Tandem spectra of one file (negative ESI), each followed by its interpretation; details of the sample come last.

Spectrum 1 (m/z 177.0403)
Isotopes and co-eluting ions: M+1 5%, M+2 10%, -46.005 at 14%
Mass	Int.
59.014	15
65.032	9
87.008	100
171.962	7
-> The ion is C6H9O6-. Estimated probability 1.00. Retention time: 3.8 min. Collision energy 35.

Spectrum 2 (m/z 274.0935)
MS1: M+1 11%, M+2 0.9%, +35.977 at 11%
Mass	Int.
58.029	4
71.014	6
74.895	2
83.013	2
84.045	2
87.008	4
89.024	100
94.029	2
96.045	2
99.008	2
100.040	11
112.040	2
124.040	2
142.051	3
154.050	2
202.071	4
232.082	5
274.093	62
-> The ion is C11H16NO7-. Possibly formed in the source. Estimated probability 1.00. Retention time: 2.9 min. Collision energy 35.

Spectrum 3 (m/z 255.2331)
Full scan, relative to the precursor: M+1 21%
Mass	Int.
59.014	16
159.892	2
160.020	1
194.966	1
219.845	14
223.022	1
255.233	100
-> The ion is C16H31O2-. Estimated probability 0.95. Retention time: 3.8 min. Collision energy 35.
Structure candidates for C16H32O2 [M-H]-, most likely first: Tetradecyl acetate, CCCCCCCCCCCCCCOC(C)=O (0.15); tetradecan-2-yl acetate, CCCCCCCCCCCCC(C)OC(C)=O (0.05); tetradecan-6-yl acetate, CCCCCCCCC(CCCCC)OC(C)=O (0.04); tetradecan-7-yl acetate, CCCCCCCC(CCCCCC)OC(C)=O (0.04); other (0.72)

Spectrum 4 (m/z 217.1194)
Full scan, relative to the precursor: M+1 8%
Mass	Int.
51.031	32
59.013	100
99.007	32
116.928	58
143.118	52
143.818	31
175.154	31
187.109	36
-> The ion is C9H17N2O4-. Estimated probability 0.91. Retention time: 3.1 min. Collision energy 35.

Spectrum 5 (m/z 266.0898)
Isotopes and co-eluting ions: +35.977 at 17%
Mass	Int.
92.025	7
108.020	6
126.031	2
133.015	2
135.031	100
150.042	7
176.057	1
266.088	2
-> Likely formula C10H13N5O4 ([M-H]-, ion C10H12N5O4-). Class: Purine nucleosides. Estimated probability 1.00. Retention time: 3.8 min. Collision energy 35.
Structure candidates for C10H13N5O4 [M-H]-, most likely first: 2'-Deoxyguanosine, N=c1nc(O)c2ncn(C3CC(O)C(CO)O3)c2[nH]1 (0.08); NC1C(O)C(CO)OC1n1cnc2c(=O)[nH]cnc21 (0.05); Nc1nc2c(ncn2CC2(CO)OC2CO)c(=O)[nH]1 (0.04); other (0.83)

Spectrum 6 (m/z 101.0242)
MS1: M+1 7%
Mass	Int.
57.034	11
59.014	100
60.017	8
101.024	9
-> Likely formula C4H6O3 ([M-H]-, ion C4H5O3-). Estimated probability 0.95. Retention time: 2.9 min. Collision energy 35.
Structure candidates for C4H6O3 [M-H]-, most likely first: 3-hydroxybut-3-enoic Acid, C=C(O)CC(=O)O (0.10); Acetic anhydride, CC(=O)OC(C)=O (0.04); other (0.86)

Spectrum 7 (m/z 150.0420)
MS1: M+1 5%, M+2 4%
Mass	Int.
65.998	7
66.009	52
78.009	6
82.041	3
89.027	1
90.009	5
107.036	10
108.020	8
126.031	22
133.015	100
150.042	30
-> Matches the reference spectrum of guanine. Formula C5H5N5O, ion [M-H]-, structure Nc1nc2nc[nH]c2c(=O)[nH]1. Class: Organoheterocyclic compounds / Imidazopyrimidines. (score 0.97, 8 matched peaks). Retention time: 3.7 min. Collision energy 35.

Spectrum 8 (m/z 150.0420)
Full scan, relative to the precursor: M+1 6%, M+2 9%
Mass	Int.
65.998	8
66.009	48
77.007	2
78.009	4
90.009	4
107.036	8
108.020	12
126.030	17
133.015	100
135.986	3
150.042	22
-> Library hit: guanine; C5H5N5O; [M-H]-; Nc1nc2nc[nH]c2c(=O)[nH]1. Stereochemistry is not determined. Class: Organoheterocyclic compounds > Imidazopyrimidines. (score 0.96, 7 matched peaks). Retention time: 3.6 min. Collision energy 35.

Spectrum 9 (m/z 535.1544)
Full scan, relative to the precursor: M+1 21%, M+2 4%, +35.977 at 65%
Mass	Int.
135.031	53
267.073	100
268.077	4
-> The ion is C20H23N8O10-. Class: Purine nucleosides. Estimated probability 0.99. Retention time: 3.5 min. Collision energy 35.

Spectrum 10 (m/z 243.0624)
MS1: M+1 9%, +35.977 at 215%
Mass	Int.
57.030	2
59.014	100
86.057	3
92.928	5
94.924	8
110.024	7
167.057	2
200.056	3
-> Likely formula C9H12N2O6 ([M-H]-, ion C9H11N2O6-). Estimated probability 0.97. Retention time: 2.9 min. Collision energy 35.
Structure candidates for C9H12N2O6 [M-H]-, most likely first: Pseudouridine, O=c1[nH]cc(C2OC(CO)C(O)C2O)c(=O)[nH]1 (0.35); O=c1cc(C2OC(CO)C(O)C2O)[nH]c(=O)[nH]1 (0.04); other (0.61)

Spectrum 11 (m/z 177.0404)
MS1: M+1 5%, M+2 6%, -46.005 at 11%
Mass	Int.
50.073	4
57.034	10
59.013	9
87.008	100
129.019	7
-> The ion is C6H9O6-. Class: Keto acids and derivatives. Estimated probability 1.00. Retention time: 3.3 min. Collision energy 35.

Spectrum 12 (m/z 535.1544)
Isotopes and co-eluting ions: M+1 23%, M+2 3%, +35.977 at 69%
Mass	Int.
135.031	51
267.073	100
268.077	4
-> The ion is C20H23N8O10-. Class: Purine nucleosides. Estimated probability 0.99. Retention time: 3.7 min. Collision energy 35.

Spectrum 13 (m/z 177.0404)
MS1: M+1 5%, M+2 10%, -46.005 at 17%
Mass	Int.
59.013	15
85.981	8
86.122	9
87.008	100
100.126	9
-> The ion is C6H9O6-. Estimated probability 1.00. Retention time: 3.5 min. Collision energy 35.

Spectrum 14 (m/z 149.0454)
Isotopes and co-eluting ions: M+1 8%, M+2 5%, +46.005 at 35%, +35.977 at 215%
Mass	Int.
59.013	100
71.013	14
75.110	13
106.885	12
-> The ion is C5H9O5-. Possibly formed in the source. Estimated probability 1.00. Retention time: 2.9 min. Collision energy 35.

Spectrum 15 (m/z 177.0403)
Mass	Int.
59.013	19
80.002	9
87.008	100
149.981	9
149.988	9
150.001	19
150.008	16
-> The ion is C6H9O6-. Estimated probability 0.99. Retention time: 3.7 min. Collision energy 35.
Structure candidates for C6H10O6 [M-H]-, most likely first: 2,4-dihydroxy-5-(hydroxymethyl)oxolane-2-carboxylic acid, O=C(O)C1(O)CC(O)C(CO)O1 (0.05); Glucosone, O=CC(=O)C(O)C(O)C(O)CO (0.05); 2-keto-3-deoxy-d-gluconic acid, O=C(O)C(=O)CC(O)C(O)CO (0.04); other (0.86)

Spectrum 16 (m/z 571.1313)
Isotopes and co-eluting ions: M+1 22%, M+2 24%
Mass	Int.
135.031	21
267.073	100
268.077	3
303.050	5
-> The ion is C20H24ClN8O10-. This ion alone may not settle the call. Estimated probability 0.97. Retention time: 3.3 min. Collision energy 35.

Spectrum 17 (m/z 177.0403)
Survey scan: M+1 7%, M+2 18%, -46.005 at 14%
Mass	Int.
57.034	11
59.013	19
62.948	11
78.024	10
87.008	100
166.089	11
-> The ion is C6H9O6-. Estimated probability 1.00. Retention time: 3.6 min. Collision energy 35.

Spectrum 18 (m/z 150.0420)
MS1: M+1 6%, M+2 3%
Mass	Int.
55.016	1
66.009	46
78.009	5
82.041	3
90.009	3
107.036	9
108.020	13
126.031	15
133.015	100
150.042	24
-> Neutral formula C5H5N5O ([M-H]-); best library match guanine, SMILES Nc1nc2nc[nH]c2c(=O)[nH]1. Regioisomers cannot be ruled out by MS2. Belongs to Organoheterocyclic compounds > Imidazopyrimidines. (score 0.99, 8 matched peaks). Retention time: 3.7 min. Collision energy 35.

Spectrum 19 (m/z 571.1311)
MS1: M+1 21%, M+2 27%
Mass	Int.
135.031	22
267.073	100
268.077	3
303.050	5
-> The ion is C20H24ClN8O10-. This ion alone may not settle the call. Estimated probability 0.95. Retention time: 3.4 min. Collision energy 35.

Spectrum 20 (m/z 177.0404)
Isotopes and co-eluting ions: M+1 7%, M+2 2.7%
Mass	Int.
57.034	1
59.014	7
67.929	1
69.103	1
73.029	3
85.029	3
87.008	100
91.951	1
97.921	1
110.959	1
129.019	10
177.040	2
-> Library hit: 2-keto-3-deoxy-d-gluconic acid; C6H10O6; [M-H]-; O=C(O)C(=O)CC(O)C(O)CO. Class: Keto acids and derivatives. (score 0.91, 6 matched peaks). Retention time: 3.1 min. Collision energy 35.

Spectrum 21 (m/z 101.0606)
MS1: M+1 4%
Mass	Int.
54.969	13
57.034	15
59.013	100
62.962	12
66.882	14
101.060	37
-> The ion is C5H9O2-. Estimated probability 0.94. Retention time: 3.4 min. Collision energy 35.

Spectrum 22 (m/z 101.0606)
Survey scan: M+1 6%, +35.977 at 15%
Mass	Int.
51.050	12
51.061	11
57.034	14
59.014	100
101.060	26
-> The ion is C5H9O2-. Estimated probability 0.94. Retention time: 3.5 min. Collision energy 35.

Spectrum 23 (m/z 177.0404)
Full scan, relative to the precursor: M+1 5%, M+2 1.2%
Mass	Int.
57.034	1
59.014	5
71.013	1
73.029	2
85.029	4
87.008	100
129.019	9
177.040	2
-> Putatively 2-keto-3-deoxy-d-gluconic acid (C6H10O6, [M-H]-): O=C(O)C(=O)CC(O)C(O)CO. Class: Keto acids and derivatives. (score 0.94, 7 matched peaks). Retention time: 3.1 min. Collision energy 35.

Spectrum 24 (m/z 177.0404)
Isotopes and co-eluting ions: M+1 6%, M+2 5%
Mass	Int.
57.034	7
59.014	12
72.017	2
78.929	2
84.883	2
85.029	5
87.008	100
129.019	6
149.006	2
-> C6H10O6, seen as [M-H]-. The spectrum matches 2-keto-3-deoxy-d-gluconic acid, O=C(O)C(=O)CC(O)C(O)CO (MSI level 2). Stereochemistry is not determined. Compound class: Organic acids and derivatives / Keto acids and derivatives. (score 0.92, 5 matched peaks). Retention time: 3.2 min. Collision energy 35.

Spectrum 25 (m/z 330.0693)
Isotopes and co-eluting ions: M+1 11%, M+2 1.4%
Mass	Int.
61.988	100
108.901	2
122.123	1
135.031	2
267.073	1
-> Level 4: C10H12N5O8-. Retention time: 3.6 min. Collision energy 35.

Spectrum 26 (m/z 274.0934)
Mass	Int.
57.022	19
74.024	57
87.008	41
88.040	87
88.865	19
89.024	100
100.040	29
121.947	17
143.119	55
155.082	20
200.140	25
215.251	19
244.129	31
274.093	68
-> Likely formula C11H17NO7 ([M-H]-, ion C11H16NO7-). Estimated probability 0.94. Retention time: 3.0 min. Collision energy 35.
Structure candidates for C11H17NO7 [M-H]-, most likely first: CC(O)=NC1C2OCC(O2)C(O)C1OC(C)C(=O)O (0.39); CC(=O)NC1C2COC(O2)C(O)C1OC(C)C(=O)O (0.05); other (0.56)

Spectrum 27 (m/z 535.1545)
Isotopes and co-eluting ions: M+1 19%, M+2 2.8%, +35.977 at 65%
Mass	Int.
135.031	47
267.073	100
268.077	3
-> The ion is C20H23N8O10-. Class: Purine nucleosides. Estimated probability 0.99. Retention time: 3.3 min. Collision energy 35.

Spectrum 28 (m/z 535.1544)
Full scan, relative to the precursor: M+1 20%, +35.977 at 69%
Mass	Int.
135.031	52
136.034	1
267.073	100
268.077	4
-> The ion is C20H23N8O10-. Class: Purine nucleosides. Estimated probability 0.99. Retention time: 3.4 min. Collision energy 35.

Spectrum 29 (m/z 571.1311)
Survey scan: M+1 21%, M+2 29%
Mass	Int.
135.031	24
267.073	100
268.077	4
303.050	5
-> The ion is C20H24ClN8O10-. This ion alone may not settle the call. Estimated probability 0.97. Retention time: 3.5 min. Collision energy 35.

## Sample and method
Organism: Vibrio cholerae
MS platform: Thermo Fusion Orbitrap
Study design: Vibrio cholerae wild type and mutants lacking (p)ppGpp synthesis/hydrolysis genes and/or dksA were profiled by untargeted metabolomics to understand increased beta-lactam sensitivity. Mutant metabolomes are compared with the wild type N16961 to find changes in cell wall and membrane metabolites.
Strain: N16961 background
Material: bacterial cells
Method: hilic neg
This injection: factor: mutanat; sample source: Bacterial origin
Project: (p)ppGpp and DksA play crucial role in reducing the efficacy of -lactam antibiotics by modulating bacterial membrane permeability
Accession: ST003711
